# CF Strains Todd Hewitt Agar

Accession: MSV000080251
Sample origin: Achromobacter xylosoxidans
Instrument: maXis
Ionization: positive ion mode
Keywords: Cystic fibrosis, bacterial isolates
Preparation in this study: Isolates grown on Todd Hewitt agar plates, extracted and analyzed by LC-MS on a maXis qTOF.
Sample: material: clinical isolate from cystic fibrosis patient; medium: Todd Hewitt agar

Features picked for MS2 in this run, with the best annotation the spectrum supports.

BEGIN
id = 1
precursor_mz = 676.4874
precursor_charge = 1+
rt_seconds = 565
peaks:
175.1353 = 0.134
294.2784 = 0.125 "C19H36NO+"
299.2516 = 0.126
495.2662 = 0.704
496.3033 = 0.132 "C23H47NO8P+"
535.4708 = 0.555 "C34H63O4+"
536.4694 = 0.243
537.4839 = 0.175 "C34H65O4+"
551.3257 = 1.000
552.3291 = 0.170
590.5040 = 0.136
607.3901 = 0.717
608.3837 = 0.130
663.4523 = 0.708
END
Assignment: PE 31:1, C36H70NO8P, [M+H]+; phosphatidylethanolamine by its class-specific fragments.

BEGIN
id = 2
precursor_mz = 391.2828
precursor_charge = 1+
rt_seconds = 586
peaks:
99.1274 = 0.079
110.0304 = 0.059
118.1143 = 0.057
121.0296 = 0.065
121.0686 = 0.060
149.0240 = 1.000 "C8H5O3+"
150.0285 = 0.303
151.0296 = 0.079
241.0988 = 0.057
243.0907 = 0.060
371.1580 = 0.063
389.2484 = 0.173
389.3412 = 0.059
389.3883 = 0.057
END
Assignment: Ion C24H39O4+, likely [M+H]+ of C24H38O4; structure open. Likely class: Benzene and substituted derivatives.

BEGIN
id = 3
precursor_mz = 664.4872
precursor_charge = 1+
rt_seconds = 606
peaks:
95.0839 = 0.153 "C7H11+"
239.2370 = 0.213 "C16H31O+"
240.2444 = 0.156
254.2464 = 0.173 "C16H32NO+"
495.2625 = 0.267
523.4700 = 1.000 "C33H63O4+"
524.4716 = 0.720
525.4718 = 0.181
551.3232 = 0.361
601.4595 = 0.139 "C34H66O6P+"
607.3912 = 0.238
661.4601 = 0.159
661.9576 = 0.166
662.4558 = 0.144
END
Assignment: Level 3: PE 30:0 | C35H70NO8P | [M+H]+.

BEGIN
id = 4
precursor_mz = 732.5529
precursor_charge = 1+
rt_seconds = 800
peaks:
97.1004 = 0.331 "C7H13+"
135.1157 = 0.186 "C10H15+"
239.2370 = 0.249 "C16H31O+"
249.1313 = 0.171
344.1623 = 0.168
496.3390 = 0.202 "C24H51NO7P+"
589.5142 = 0.160 "C38H69O4+"
590.5140 = 0.163 "C37H68NO4+"
591.5341 = 1.000 "C38H71O4+"
592.5341 = 0.764
593.5342 = 0.163
627.3405 = 0.168
643.8087 = 0.176
688.4490 = 0.199
END
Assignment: phosphatidylethanolamine; PE 35:1; C40H78NO8P; [M+H]+. Only the total of carbons and double bonds is known.
